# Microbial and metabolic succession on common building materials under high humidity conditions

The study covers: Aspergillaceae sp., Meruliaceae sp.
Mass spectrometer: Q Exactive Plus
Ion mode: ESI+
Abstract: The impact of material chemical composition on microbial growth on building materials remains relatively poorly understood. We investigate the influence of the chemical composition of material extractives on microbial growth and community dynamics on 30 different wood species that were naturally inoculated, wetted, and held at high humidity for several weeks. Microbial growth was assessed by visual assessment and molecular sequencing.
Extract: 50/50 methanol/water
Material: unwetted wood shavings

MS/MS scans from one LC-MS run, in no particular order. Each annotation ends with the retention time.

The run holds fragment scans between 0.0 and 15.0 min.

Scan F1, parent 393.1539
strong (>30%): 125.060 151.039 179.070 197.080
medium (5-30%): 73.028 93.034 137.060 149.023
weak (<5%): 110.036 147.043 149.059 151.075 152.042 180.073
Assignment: Composition C20H25O8+; not identified further. Confidence 1.00. RT 7.9 min.
Assigned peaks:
73.028: C3H5O2+
93.034: C6H5O+
125.060: C7H9O2+
137.060: C8H9O2+
149.023: C8H5O3+
151.039: C8H7O3+
179.070: C10H11O3+
197.080: C10H13O4+

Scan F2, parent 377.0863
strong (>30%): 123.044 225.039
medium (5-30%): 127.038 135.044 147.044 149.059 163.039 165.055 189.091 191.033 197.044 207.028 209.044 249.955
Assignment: C18H17O9+; most likely C18H16O9 as [M+H]+. No structure assigned. Confidence 0.96. RT 8.4 min.
Assigned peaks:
123.044: C7H7O2+
127.038: C6H7O3+
135.044: C8H7O2+
147.044: C9H7O2+
149.059: C9H9O2+
163.039: C9H7O3+
165.055: C9H9O3+
189.091: C12H13O2+
191.033: C10H7O4+
197.044: C9H9O5+
207.028: C10H7O5+
209.044: C10H9O5+
225.039: C10H9O6+

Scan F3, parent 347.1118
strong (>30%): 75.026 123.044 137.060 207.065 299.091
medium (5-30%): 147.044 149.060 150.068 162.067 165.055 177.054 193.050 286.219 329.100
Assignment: C18H19O7+; most likely C18H18O7 as [M+H]+. No structure assigned. Confidence 0.78. RT 8.4 min.
Assigned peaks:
123.044: C7H7O2+
137.060: C8H9O2+
147.044: C9H7O2+
149.060: C9H9O2+
150.068: C9H10O2+•
162.067: C10H10O2+•
165.055: C9H9O3+
177.054: C10H9O3+
193.050: C10H9O4+
207.065: C11H11O4+
299.091: C17H15O5+ (loss of CH4O2)

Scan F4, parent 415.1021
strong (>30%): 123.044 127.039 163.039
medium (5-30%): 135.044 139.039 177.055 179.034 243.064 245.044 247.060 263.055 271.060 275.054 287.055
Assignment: C21H19O9+; most likely C21H18O9 as [M+H]+. No structure assigned. Confidence 0.99. RT 7.2 min.
Chance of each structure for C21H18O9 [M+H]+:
47% Prodelphinidin B6, Oc1cc(O)c(C2c3c(O)cc(O)cc3OC(c3ccc(O)c(O)c3)C2O)c(O)c1
11% Oc1cc(O)cc(OC2c3c(O)cc(O)cc3OC(c3ccc(O)c(O)c3)C2O)c1
5% Oc1cc(O)c(C2c3ccc(O)c(O)c3OC(c3ccc(O)c(O)c3)C2O)c(O)c1
4% O=C1CC(=O)C2C(=O)C1C(c1ccc(O)c(O)c1)C(O)C2c1c(O)cc(O)cc1O
33% not listed
Assigned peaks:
123.044: C7H7O2+
127.039: C6H7O3+
135.044: C8H7O2+
139.039: C7H7O3+
163.039: C9H7O3+
177.055: C10H9O3+
179.034: C9H7O4+
243.064: C14H11O4+
245.044: C13H9O5+
247.060: C13H11O5+
263.055: C13H11O6+
271.060: C15H11O5+
275.054: C14H11O6+
287.055: C15H11O6+

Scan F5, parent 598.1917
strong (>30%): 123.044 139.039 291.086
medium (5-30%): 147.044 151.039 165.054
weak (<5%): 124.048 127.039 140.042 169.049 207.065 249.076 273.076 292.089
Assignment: C30H32NO12+; most likely C30H28O12 as [M+NH4]+. No structure assigned. Class: Flavonoids. Confidence 0.91. RT 8.1 min.
Chance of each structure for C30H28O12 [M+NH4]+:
31% Gambiriin A1, Oc1cc(O)c(CC(O)C(c2ccc(O)c(O)c2)c2c(O)cc(O)c3c2OC(c2ccc(O)c(O)c2)C(O)C3)c(O)c1
6% Gambiriin A3, Oc1cc(O)c(CC(O)C(c2ccc(O)c(O)c2)c2c(O)cc3c(c2O)CC(O)C(c2ccc(O)c(O)c2)O3)c(O)c1
63% not listed
Assigned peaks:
123.044: C7H7O2+
139.039: C7H7O3+
147.044: C9H7O2+
151.039: C8H7O3+
165.054: C9H9O3+
273.076: C15H13O5+
291.086: C15H15O6+

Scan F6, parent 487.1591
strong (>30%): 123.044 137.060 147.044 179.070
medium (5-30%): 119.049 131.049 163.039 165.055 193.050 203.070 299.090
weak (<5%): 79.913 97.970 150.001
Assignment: Composition C25H27O10+; not identified further. Confidence 0.98. RT 8.0 min.
Assigned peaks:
119.049: C8H7O+
123.044: C7H7O2+
131.049: C9H7O+
137.060: C8H9O2+
147.044: C9H7O2+
163.039: C9H7O3+
165.055: C9H9O3+
179.070: C10H11O3+
193.050: C10H9O4+
203.070: C12H11O3+

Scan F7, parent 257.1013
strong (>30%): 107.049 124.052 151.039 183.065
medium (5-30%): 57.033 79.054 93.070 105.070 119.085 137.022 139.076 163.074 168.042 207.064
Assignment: C12H17O6+; most likely C12H16O6 as [M+H]+. No structure assigned. Confidence 0.99. RT 8.3 min.
Chance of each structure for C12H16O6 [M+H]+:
13% methyl 4-(2,3-dihydroxypropoxy)-3-methoxybenzoate, COC(=O)c1ccc(OCC(O)CO)c(OC)c1
8% methyl 4-(1,3-dihydroxypropan-2-yloxy)-3-methoxybenzoate, COC(=O)c1ccc(OC(CO)CO)c(OC)c1
79% not listed
Assigned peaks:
57.033: C3H5O+
79.054: C6H7+
93.070: C7H9+
105.070: C8H9+
107.049: C7H7O+
119.085: C9H11+
124.052: C7H8O2+•
137.022: C7H5O3+
139.076: C8H11O2+
151.039: C8H7O3+
163.074: C10H11O2+ (loss of C2H6O4)
168.042: C8H8O4+•
183.065: C9H11O4+ (loss of C3H6O2)
207.064: C11H11O4+ (loss of CH6O2)

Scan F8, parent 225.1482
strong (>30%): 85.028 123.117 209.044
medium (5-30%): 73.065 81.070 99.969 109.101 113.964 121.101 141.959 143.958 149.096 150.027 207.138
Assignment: Composition C13H21O3+; not identified further. Confidence 0.98. RT 7.8 min.
Chance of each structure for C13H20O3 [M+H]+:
14% CC(=O)CC(=O)C1=C(C)CC(O)CC1(C)C
86% not listed
Assigned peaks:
73.065: C4H9O+
81.070: C6H9+
85.028: C4H5O2+
109.101: C8H13+
121.101: C9H13+
123.117: C9H15+
149.096: C10H13O+ (loss of C3H8O2)
207.138: C13H19O2+ (loss of H2O)

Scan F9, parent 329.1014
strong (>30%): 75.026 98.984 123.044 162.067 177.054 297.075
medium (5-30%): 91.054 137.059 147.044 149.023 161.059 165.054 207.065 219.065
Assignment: Composition C18H17O6+; not identified further. Confidence 0.94. RT 8.5 min.
Assigned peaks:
91.054: C7H7+
123.044: C7H7O2+
137.059: C8H9O2+
147.044: C9H7O2+
149.023: C8H5O3+
161.059: C10H9O2+
162.067: C10H10O2+•
165.054: C9H9O3+
177.054: C10H9O3+
207.065: C11H11O4+
219.065: C12H11O4+
297.075: C17H13O5+ (loss of CH4O)

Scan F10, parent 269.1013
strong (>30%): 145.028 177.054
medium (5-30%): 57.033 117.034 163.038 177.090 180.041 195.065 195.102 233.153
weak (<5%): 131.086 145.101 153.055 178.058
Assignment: C13H17O6+; most likely C13H16O6 as [M+H]+. No structure assigned. Confidence 0.94. RT 8.1 min.
Chance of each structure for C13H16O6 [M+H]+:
14% COc1cc(C=CC(=O)O)ccc1OCC(O)CO
86% not listed
Assigned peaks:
57.033: C3H5O+
117.034: C8H5O+
145.028: C9H5O2+
163.038: C9H7O3+
177.054: C10H9O3+ (loss of C3H8O3)
177.090: C11H13O2+ (loss of C2H4O4)
180.041: C9H8O4+•
195.065: C10H11O4+ (loss of C3H6O2)
195.102: C11H15O3+ (loss of C2H2O3)

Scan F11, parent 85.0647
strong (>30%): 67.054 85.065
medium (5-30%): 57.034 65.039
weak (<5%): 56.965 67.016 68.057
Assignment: Composition C5H9O+; not identified further. Confidence 1.00. RT 7.2 min.
Assigned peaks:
57.034: C3H5O+ (loss of C2H4)
67.054: C5H7+ (loss of H2O)
85.065: C5H9O+ (precursor)

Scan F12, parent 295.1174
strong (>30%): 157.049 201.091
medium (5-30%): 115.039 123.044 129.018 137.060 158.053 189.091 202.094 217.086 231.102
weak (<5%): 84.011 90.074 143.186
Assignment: C15H19O6+; most likely C15H18O6 as [M+H]+. No structure assigned. Confidence 0.89. RT 7.2 min.
Assigned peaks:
115.039: C5H7O3+
123.044: C7H7O2+
129.018: C5H5O4+
137.060: C8H9O2+
157.049: C7H9O4+
189.091: C12H13O2+
201.091: C13H13O2+ (loss of C2H6O4)
217.086: C13H13O3+ (loss of C2H6O3)
231.102: C14H15O3+ (loss of CH2O2 + H2O)

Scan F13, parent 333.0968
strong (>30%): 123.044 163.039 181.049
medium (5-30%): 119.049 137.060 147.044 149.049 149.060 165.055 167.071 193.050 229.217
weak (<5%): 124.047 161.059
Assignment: C17H17O7+; most likely C17H16O7 as [M+H]+. No structure assigned. Confidence 0.96. RT 8.0 min.
Assigned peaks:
119.049: C8H7O+
123.044: C7H7O2+
137.060: C8H9O2+
147.044: C9H7O2+
149.060: C9H9O2+
161.059: C10H9O2+
163.039: C9H7O3+
165.055: C9H9O3+
167.071: C9H11O3+
181.049: C9H9O4+
193.050: C10H9O4+

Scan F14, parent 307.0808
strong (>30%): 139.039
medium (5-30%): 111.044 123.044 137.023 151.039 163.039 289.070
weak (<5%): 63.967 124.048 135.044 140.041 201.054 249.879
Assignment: C15H15O7+; most likely C15H14O7 as [M+H]+. No structure assigned. Confidence 1.00. RT 7.7 min.
Chance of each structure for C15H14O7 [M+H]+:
7% 2-(3,4-dihydroxyphenyl)-2,4-dihydrochromene-3,3,5,7-tetrol, Oc1cc(O)c2c(c1)OC(c1ccc(O)c(O)c1)C(O)(O)C2
6% Epigallocatechin, Oc1cc(O)c2c(c1)OC(c1cc(O)c(O)c(O)c1)C(O)C2
87% not listed
Assigned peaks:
111.044: C6H7O2+
123.044: C7H7O2+
137.023: C7H5O3+
139.039: C7H7O3+
151.039: C8H7O3+
163.039: C9H7O3+
289.070: C15H13O6+ (loss of H2O)

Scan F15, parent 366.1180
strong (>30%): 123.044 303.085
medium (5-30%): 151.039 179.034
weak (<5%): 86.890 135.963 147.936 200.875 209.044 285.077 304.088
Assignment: Composition C17H20NO8+; not identified further. Confidence 0.99. RT 7.9 min.
Assigned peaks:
123.044: C7H7O2+
151.039: C8H7O3+
179.034: C9H7O4+
303.085: C16H15O6+ (loss of CH5NO2)

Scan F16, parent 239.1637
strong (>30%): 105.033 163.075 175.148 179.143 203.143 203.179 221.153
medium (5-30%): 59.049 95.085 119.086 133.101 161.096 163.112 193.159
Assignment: Composition C14H23O3+; not identified further. Confidence 0.99. RT 8.3 min.
Assigned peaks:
59.049: C3H7O+
95.085: C7H11+
105.033: C7H5O+
119.086: C9H11+
133.101: C10H13+
161.096: C11H13O+ (loss of C3H10O2)
163.112: C11H15O+ (loss of C3H8O2)
175.148: C13H19+ (loss of CH2O2 + H2O)
179.143: C12H19O+ (loss of C2H4O2)
193.159: C13H21O+ (loss of CH2O2)
203.143: C14H19O+ (loss of 2 H2O)
221.153: C14H21O2+ (loss of H2O)

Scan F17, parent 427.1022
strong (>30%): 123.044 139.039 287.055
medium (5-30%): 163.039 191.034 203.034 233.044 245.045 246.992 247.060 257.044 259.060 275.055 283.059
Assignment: C22H19O9+; most likely C22H18O9 as [M+H]+. No structure assigned. Confidence 0.92. RT 7.8 min.
Assigned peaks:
123.044: C7H7O2+
139.039: C7H7O3+
163.039: C9H7O3+
191.034: C10H7O4+
203.034: C11H7O4+
233.044: C12H9O5+
245.045: C13H9O5+
247.060: C13H11O5+
257.044: C14H9O5+
259.060: C14H11O5+
275.055: C14H11O6+
283.059: C16H11O5+
287.055: C15H11O6+

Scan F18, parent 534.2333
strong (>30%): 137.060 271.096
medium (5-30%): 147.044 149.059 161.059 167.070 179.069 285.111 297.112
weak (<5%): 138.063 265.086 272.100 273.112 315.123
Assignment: C27H36NO10+; most likely C27H32O10 as [M+NH4]+. No structure assigned. Confidence 0.98. RT 7.9 min.
Chance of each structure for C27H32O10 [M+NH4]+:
44% COc1cc(C(O)C(CO)Oc2ccc(C(O)C(CO)c3ccc(O)c(OC)c3)cc2OC)ccc1O
6% COc1cc(C(O)C(CO)Oc2ccc(C(O)C(CO)Oc3ccccc3OC)cc2OC)ccc1O
50% not listed
Assigned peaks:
137.060: C8H9O2+
147.044: C9H7O2+
149.059: C9H9O2+
161.059: C10H9O2+
167.070: C9H11O3+
179.069: C10H11O3+
265.086: C17H13O3+
271.096: C16H15O4+
273.112: C16H17O4+
285.111: C17H17O4+
297.112: C18H17O4+
315.123: C18H19O5+

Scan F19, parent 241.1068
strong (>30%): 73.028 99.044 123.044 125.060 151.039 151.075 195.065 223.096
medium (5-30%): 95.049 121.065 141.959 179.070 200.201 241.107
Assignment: C12H17O5+; most likely C12H16O5 as [M+H]+. No structure assigned. Confidence 0.95. RT 7.3 min.
Assigned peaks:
73.028: C3H5O2+
95.049: C6H7O+
99.044: C5H7O2+
121.065: C8H9O+
123.044: C7H7O2+
125.060: C7H9O2+
151.039: C8H7O3+ (loss of C4H10O2)
151.075: C9H11O2+ (loss of C3H6O3)
179.070: C10H11O3+ (loss of C2H6O2)
195.065: C10H11O4+ (loss of C2H6O)
223.096: C12H15O4+ (loss of H2O)
241.107: C12H17O5+ (precursor)

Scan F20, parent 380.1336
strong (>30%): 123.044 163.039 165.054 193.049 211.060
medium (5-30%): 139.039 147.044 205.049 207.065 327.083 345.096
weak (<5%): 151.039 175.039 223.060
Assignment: C18H22NO8+; most likely C18H18O8 as [M+NH4]+. No structure assigned. Confidence 1.00. RT 7.6 min.
Assigned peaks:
123.044: C7H7O2+
139.039: C7H7O3+
147.044: C9H7O2+
163.039: C9H7O3+
165.054: C9H9O3+
193.049: C10H9O4+
205.049: C11H9O4+
207.065: C11H11O4+
211.060: C10H11O5+
345.096: C18H17O7+ (loss of H2O + NH3)

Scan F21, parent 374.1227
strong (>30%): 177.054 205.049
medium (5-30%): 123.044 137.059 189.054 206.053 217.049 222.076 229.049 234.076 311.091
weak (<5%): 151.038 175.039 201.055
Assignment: C19H20NO7+; most likely C19H19NO7 as [M+H]+. No structure assigned. Confidence 0.95. RT 8.0 min.
Assigned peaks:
123.044: C7H7O2+
137.059: C8H9O2+
177.054: C10H9O3+
189.054: C11H9O3+
205.049: C11H9O4+
217.049: C12H9O4+
222.076: C11H12NO4+
229.049: C13H9O4+
234.076: C12H12NO4+
311.091: C18H15O5+ (loss of CH5NO2)

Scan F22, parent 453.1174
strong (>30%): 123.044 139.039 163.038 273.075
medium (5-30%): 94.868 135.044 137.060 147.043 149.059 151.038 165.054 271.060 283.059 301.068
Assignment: Composition C24H21O9+; not identified further. Confidence 1.00. RT 8.0 min.
Assigned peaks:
123.044: C7H7O2+
135.044: C8H7O2+
137.060: C8H9O2+
139.039: C7H7O3+
147.043: C9H7O2+
149.059: C9H9O2+
151.038: C8H7O3+
163.038: C9H7O3+
165.054: C9H9O3+
271.060: C15H11O5+
273.075: C15H13O5+
283.059: C16H11O5+

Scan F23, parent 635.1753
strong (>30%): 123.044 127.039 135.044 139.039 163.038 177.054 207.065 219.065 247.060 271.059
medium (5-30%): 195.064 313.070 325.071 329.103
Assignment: C33H31O13+; most likely C33H30O13 as [M+H]+. No structure assigned. Confidence 0.95. RT 8.4 min.
Assigned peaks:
123.044: C7H7O2+
127.039: C6H7O3+
135.044: C8H7O2+
139.039: C7H7O3+
163.038: C9H7O3+
177.054: C10H9O3+
195.064: C10H11O4+
207.065: C11H11O4+
219.065: C12H11O4+
247.060: C13H11O5+
271.059: C15H11O5+
313.070: C17H13O6+
325.071: C18H13O6+
329.103: C18H17O6+

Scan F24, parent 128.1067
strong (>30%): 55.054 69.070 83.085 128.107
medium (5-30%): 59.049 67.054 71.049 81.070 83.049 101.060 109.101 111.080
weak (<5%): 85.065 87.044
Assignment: Composition C7H14NO+; not identified further. Confidence 0.99. RT 7.7 min.
Assigned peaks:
55.054: C4H7+ (loss of C3H7NO)
59.049: C3H7O+ (loss of C4H7N)
67.054: C5H7+ (loss of C2H7NO)
69.070: C5H9+ (loss of C2H5NO)
71.049: C4H7O+ (loss of C3H7N)
81.070: C6H9+ (loss of CH5NO)
83.049: C5H7O+ (loss of C2H7N)
83.085: C6H11+ (loss of CH3NO)
85.065: C5H9O+ (loss of C2H5N)
111.080: C7H11O+ (loss of NH3)
128.107: C7H14NO+ (precursor)

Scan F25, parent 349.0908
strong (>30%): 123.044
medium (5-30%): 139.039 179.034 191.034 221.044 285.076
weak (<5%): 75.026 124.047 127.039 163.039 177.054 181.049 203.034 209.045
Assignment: C17H17O8+; most likely C17H16O8 as [M+H]+. No structure assigned. Confidence 0.99. RT 7.5 min.
Chance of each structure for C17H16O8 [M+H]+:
27% Dryopteric acid, O=C(O)CC1c2c(O)cc(O)cc2OC(c2ccc(O)c(O)c2)C1O
73% not listed
Assigned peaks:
123.044: C7H7O2+
139.039: C7H7O3+
179.034: C9H7O4+
191.034: C10H7O4+
209.045: C10H9O5+
221.044: C11H9O5+
285.076: C16H13O5+ (loss of CH2O2 + H2O)
